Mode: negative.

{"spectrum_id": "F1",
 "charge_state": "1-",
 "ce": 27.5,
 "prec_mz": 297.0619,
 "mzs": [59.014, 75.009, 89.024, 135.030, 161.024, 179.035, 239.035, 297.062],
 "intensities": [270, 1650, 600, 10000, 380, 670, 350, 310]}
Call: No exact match. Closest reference: 2-[(E)-3-(3,4-dihydroxyphenyl)prop-2-enoyl]oxy-3,4-dihydroxy-2-methylbutanoic acid, CC(OC(=O)C=Cc1ccc(O)c(O)c1)(C(=O)O)C(O)CO ([M-H]- 311.0772), shifted by -14.0157 (-CH2). That gives C13H14O8 ([M-H]-). Most simply one CH2 fewer (demethylated form or lower homolog), position undetermined. Treat the relationship as a lead only.
Annotated peaks: 297.062 = precursor | 179.035 = C9H7O4- | 161.024 = C9H5O3- | 135.030 = C4H7O5- | 89.024 = C3H5O3- | 75.009 = C2H3O3- | 59.014 = C2H3O2-

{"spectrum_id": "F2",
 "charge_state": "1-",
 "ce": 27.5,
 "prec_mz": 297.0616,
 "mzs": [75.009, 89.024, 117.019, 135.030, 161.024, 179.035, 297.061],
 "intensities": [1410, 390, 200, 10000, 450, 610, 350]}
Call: C13H13O8-; most likely C13H14O8 as [M-H]-. No structure assigned.
Annotated peaks: 297.061 = precursor | 179.035 = C9H7O4- | 161.024 = C9H5O3- | 135.030 = C4H7O5- | 75.009 = C2H3O3-
Chance of each structure for C13H14O8 [M-H]-: O=C(C=Cc1ccc(O)c(O)c1)OC(C(=O)O)C(O)CO, p=48% | O=C(C=Cc1ccc(O)c(O)c1)OCC(O)C(O)C(=O)O, p=13% | other, p=39%

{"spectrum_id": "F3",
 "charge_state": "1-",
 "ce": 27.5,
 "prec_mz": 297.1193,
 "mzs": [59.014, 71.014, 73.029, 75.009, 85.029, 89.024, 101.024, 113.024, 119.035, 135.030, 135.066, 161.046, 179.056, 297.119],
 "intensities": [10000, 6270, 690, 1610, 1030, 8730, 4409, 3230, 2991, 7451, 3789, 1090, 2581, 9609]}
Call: C11H21O9-; most likely C11H22O9 as [M-H]-. No structure assigned.
Annotated peaks: 297.119 = precursor | 179.056 = C6H11O6- | 161.046 = C6H9O5- | 135.066 = C5H11O4- | 135.030 = C4H7O5- | 119.035 = C4H7O4- | 113.024 = C5H5O3- | 101.024 = C4H5O3- | 89.024 = C3H5O3- | 85.029 = C4H5O2- | 75.009 = C2H3O3- | 73.029 = C3H5O2- | 71.014 = C3H3O2- | 59.014 = C2H3O2-

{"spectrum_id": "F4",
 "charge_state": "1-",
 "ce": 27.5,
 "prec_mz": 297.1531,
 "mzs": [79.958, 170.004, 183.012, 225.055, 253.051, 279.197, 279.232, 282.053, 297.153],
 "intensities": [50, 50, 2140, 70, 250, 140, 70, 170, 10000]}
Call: C16H25O3S-; most likely C16H26O3S as [M-H]-. No structure assigned. Class: Benzene and substituted derivatives.
Annotated peaks: 297.153 = precursor | 183.012 = C8H7O3S-
Chance of each structure for C16H26O3S [M-H]-: 4-decan-3-ylbenzenesulfonic acid, CCCCCCCC(CC)c1ccc(S(=O)(=O)O)cc1, p=18% | 4-decan-2-ylbenzenesulfonic acid, CCCCCCCCC(C)c1ccc(S(=O)(=O)O)cc1, p=7% | 4-decylbenzenesulfonic acid, CCCCCCCCCCc1ccc(S(=O)(=O)O)cc1, p=5% | 4-decan-5-ylbenzenesulfonic acid, CCCCCC(CCCC)c1ccc(S(=O)(=O)O)cc1, p=4% | C10-LAS, CCCCCCC(CCC)c1ccc(S(=O)(=O)O)cc1, p=4% | other, p=62%

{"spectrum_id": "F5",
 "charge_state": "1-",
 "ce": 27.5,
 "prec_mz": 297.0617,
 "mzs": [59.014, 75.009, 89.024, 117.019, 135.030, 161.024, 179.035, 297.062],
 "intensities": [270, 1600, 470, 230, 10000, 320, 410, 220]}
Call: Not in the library, but it fragments like 2-[(E)-3-(3,4-dihydroxyphenyl)prop-2-enoyl]oxy-3,4-dihydroxy-2-methylbutanoic acid (CC(OC(=O)C=Cc1ccc(O)c(O)c1)(C(=O)O)C(O)CO) offset by -14.0157 = -CH2. So [M-H]- of C13H14O8. Probably one CH2 fewer (demethylated form or lower homolog); the site is not known. The link is tentative.
Annotated peaks: 297.062 = precursor | 179.035 = C9H7O4- | 161.024 = C9H5O3- | 135.030 = C4H7O5- | 89.024 = C3H5O3- | 75.009 = C2H3O3- | 59.014 = C2H3O2-

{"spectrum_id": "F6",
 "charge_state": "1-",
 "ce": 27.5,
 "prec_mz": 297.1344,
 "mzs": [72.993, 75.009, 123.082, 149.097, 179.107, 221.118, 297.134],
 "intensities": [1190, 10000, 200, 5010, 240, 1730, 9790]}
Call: C15H21O6-; most likely C15H22O6 as [M-H]-. No structure assigned.
Annotated peaks: 297.134 = precursor | 221.118 = C13H17O3- (C2H4O3 lost) | 149.097 = C10H13O- | 75.009 = C2H3O3- | 72.993 = C2HO3-

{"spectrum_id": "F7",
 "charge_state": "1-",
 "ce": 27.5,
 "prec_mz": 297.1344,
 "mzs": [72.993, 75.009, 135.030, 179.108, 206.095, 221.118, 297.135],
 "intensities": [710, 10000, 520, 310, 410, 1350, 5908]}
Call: C15H21O6-; most likely C15H22O6 as [M-H]-. No structure assigned.
Annotated peaks: 297.135 = precursor | 221.118 = C13H17O3- (C2H4O3 lost) | 135.030 = C4H7O5- | 75.009 = C2H3O3- | 72.993 = C2HO3-

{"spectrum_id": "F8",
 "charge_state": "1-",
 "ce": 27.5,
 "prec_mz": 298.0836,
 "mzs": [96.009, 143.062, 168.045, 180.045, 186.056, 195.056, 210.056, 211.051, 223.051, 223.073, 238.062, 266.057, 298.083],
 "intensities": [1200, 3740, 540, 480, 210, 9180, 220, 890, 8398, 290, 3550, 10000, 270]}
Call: Ion formula C15H12N3O4-; adduct and structure open.
Annotated peaks: 298.083 = precursor | 266.057 = C14H8N3O3- (CH4O lost) | 238.062 = C13H8N3O2- (C2H4O2 lost) | 223.051 = C13H7N2O2- (C2H5NO2 lost) | 211.051 = C12H7N2O2- (C3H5NO2 lost) | 195.056 = C12H7N2O- | 168.045 = C11H6NO- | 143.062 = C9H7N2- | 96.009 = C4H2NO2-

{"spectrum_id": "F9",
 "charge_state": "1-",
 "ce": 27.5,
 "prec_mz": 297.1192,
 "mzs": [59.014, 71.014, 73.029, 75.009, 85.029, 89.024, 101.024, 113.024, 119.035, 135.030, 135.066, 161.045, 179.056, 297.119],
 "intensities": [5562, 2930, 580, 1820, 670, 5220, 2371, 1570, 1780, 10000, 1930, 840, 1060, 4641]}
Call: C11H21O9-; most likely C11H22O9 as [M-H]-. No structure assigned.
Annotated peaks: 297.119 = precursor | 179.056 = C6H11O6- | 161.045 = C6H9O5- | 135.066 = C5H11O4- | 135.030 = C4H7O5- | 119.035 = C4H7O4- | 113.024 = C5H5O3- | 101.024 = C4H5O3- | 89.024 = C3H5O3- | 85.029 = C4H5O2- | 75.009 = C2H3O3- | 73.029 = C3H5O2- | 71.014 = C3H3O2- | 59.014 = C2H3O2-

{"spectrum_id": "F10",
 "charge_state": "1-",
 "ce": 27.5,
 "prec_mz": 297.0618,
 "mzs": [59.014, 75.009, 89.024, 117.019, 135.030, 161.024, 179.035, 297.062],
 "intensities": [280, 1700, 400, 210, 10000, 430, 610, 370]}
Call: C13H13O8-; most likely C13H14O8 as [M-H]-. No structure assigned. Class: Cinnamic acids and derivatives.
Annotated peaks: 297.062 = precursor | 179.035 = C9H7O4- | 161.024 = C9H5O3- | 135.030 = C4H7O5- | 89.024 = C3H5O3- | 75.009 = C2H3O3-
Chance of each structure for C13H14O8 [M-H]-: O=C(C=Cc1ccc(O)c(O)c1)OC(C(=O)O)C(O)CO, p=48% | O=C(C=Cc1ccc(O)c(O)c1)OCC(O)C(O)C(=O)O, p=13% | other, p=39%

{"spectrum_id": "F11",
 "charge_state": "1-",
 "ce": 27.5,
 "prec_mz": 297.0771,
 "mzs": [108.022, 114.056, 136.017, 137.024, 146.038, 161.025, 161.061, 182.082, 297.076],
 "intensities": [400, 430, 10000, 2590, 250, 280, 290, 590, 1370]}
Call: Ion formula C17H13O5-; adduct and structure open.
Annotated peaks: 297.076 = precursor | 137.024 = C7H5O3- | 136.017 = C7H4O3-•

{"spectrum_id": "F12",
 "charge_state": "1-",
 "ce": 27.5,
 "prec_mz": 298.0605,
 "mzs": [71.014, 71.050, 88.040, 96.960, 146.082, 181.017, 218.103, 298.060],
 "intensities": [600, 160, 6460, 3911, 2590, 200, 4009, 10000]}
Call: C9H16NO8S-; most likely C9H17NO8S as [M-H]-. No structure assigned. Class: Carboxylic acids and derivatives.
Annotated peaks: 298.060 = precursor | 218.103 = C9H16NO5- (SO3 lost) | 146.082 = C6H12NO3- | 96.960 = HO4S- | 88.040 = C3H6NO2- | 71.014 = C3H3O2-
Chance of each structure for C9H17NO8S [M-H]-: CC(C)(COS(=O)(=O)O)C(O)C(=O)NCCC(=O)O (in silico), p=15% | CC(C)(CO)C(O)C(=O)NCCC(=O)OS(=O)(=O)O, p=7% | CC(C)(CO)C(OS(=O)(=O)O)C(=O)NCCC(=O)O (in silico), p=6% | other, p=72%

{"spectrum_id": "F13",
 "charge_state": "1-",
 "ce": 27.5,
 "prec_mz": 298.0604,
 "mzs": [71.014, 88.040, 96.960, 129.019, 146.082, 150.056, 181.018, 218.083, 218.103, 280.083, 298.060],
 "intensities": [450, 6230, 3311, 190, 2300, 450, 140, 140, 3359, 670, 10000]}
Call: C9H16NO8S-; most likely C9H17NO8S as [M-H]-. No structure assigned. Class: Carboxylic acids and derivatives.
Annotated peaks: 298.060 = precursor | 218.103 = C9H16NO5- (SO3 lost) | 150.056 = C8H8NO2- | 146.082 = C6H12NO3- | 96.960 = HO4S- | 88.040 = C3H6NO2- | 71.014 = C3H3O2-
Chance of each structure for C9H17NO8S [M-H]-: CC(C)(COS(=O)(=O)O)C(O)C(=O)NCCC(=O)O (in silico), p=15% | CC(C)(CO)C(O)C(=O)NCCC(=O)OS(=O)(=O)O, p=7% | CC(C)(CO)C(OS(=O)(=O)O)C(=O)NCCC(=O)O (in silico), p=6% | other, p=72%

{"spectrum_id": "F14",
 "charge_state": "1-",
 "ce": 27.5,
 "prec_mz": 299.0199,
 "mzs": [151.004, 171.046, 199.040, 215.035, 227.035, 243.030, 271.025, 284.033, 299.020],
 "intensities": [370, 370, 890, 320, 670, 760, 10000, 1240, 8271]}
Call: C15H7O7-; most likely C15H8O7 as [M-H]-. No structure assigned. Class: Isoflavonoids.
Annotated peaks: 299.020 = precursor | 243.030 = C13H7O5- (C2O2 lost) | 227.035 = C13H7O4- (C2O3 lost) | 199.040 = C12H7O3- (C3O4 lost)
Chance of each structure for C15H8O7 [M-H]-: O=c1c2c(O)cc(O)cc2oc2oc3cc(O)c(O)cc3c12 (in silico), p=12% | Demethylwedelolactone, O=c1oc2cc(O)cc(O)c2c2oc3cc(O)c(O)cc3c12, p=5% | Isodemethylwedelolactone, O=c1oc2c(O)cc(O)cc2c2oc3cc(O)c(O)cc3c12, p=4% | other, p=79%

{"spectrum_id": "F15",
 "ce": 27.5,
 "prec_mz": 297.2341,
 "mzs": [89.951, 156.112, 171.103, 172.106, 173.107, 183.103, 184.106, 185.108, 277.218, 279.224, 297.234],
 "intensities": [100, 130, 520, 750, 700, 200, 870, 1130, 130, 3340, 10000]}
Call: No confident match or formula.

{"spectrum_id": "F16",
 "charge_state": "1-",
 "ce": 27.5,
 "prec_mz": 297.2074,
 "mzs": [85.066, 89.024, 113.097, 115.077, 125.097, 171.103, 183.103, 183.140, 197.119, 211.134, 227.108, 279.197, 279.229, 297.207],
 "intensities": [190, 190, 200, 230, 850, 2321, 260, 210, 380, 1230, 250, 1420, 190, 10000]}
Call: Ion formula C17H29O4-; adduct and structure open.
Annotated peaks: 297.207 = precursor | 279.197 = C17H27O3- (H2O lost) | 211.134 = C12H19O3- (C5H10O lost) | 197.119 = C11H17O3- | 183.140 = C11H19O2- | 183.103 = C10H15O3- | 171.103 = C9H15O3- | 125.097 = C8H13O- | 115.077 = C6H11O2- | 113.097 = C7H13O- | 89.024 = C3H5O3- | 85.066 = C5H9O-

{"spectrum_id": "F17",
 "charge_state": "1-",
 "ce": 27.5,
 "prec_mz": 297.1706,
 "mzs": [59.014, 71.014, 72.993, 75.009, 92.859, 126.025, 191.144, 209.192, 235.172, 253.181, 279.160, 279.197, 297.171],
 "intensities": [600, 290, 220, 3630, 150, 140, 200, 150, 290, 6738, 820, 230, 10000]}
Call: C16H25O5-; most likely C16H26O5 as [M-H]-. No structure assigned.
Annotated peaks: 297.171 = precursor | 279.160 = C16H23O4- (H2O lost) | 253.181 = C15H25O3- (CO2 lost) | 75.009 = C2H3O3- | 71.014 = C3H3O2- | 59.014 = C2H3O2-

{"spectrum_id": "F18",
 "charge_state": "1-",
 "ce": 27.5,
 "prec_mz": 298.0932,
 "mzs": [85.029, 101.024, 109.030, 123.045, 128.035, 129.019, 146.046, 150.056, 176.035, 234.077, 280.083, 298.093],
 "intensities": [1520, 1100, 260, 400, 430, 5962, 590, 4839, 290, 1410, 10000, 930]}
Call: C13H16NO7-; most likely C13H17NO7 as [M-H]-. No structure assigned.
Annotated peaks: 298.093 = precursor | 280.083 = C13H14NO6- (H2O lost) | 234.077 = C12H12NO4- (CH2O2 + H2O lost) | 150.056 = C8H8NO2- | 146.046 = C5H8NO4- | 129.019 = C5H5O4- | 128.035 = C5H6NO3- | 123.045 = C7H7O2- | 101.024 = C4H5O3- | 85.029 = C4H5O2-
Chance of each structure for C13H17NO7 [M-H]-: O=C(O)CCC(NCC(O)c1ccc(O)c(O)c1)C(=O)O (in silico), p=9% | O=C(CCC(O)C(=O)O)NCC(O)c1ccc(O)c(O)c1 (in silico), p=4% | other, p=87%

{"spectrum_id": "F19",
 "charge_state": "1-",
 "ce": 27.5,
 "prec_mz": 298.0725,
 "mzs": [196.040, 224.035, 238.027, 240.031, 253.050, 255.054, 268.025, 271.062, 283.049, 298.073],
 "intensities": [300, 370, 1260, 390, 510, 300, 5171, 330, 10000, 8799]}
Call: Ion formula C16H12NO5-; adduct and structure open.
Annotated peaks: 298.073 = precursor | 283.049 = C15H9NO5-• | 253.050 = C15H9O4- (CH3NO lost)

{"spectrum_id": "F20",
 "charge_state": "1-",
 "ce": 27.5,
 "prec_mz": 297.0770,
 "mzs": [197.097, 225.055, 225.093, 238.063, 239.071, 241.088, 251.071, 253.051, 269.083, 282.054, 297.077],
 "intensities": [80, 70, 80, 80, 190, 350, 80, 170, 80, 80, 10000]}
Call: Ion formula C17H13O5-; adduct and structure open. Class: Flavonoids.
Annotated peaks: 297.077 = precursor | 282.054 = C16H10O5-• | 253.051 = C15H9O4- (C2H4O lost) | 251.071 = C16H11O3- (CH2O2 lost) | 241.088 = C15H13O3- (C2O2 lost) | 239.071 = C15H11O3- (C2H2O2 lost) | 225.093 = C15H13O2- (C2O3 lost) | 225.055 = C14H9O3- (C3H4O2 lost) | 197.097 = C14H13O- (C3O4 lost)

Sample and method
Study organism: Coptis chinensis
Mass spectrometer: Q Exactive
Data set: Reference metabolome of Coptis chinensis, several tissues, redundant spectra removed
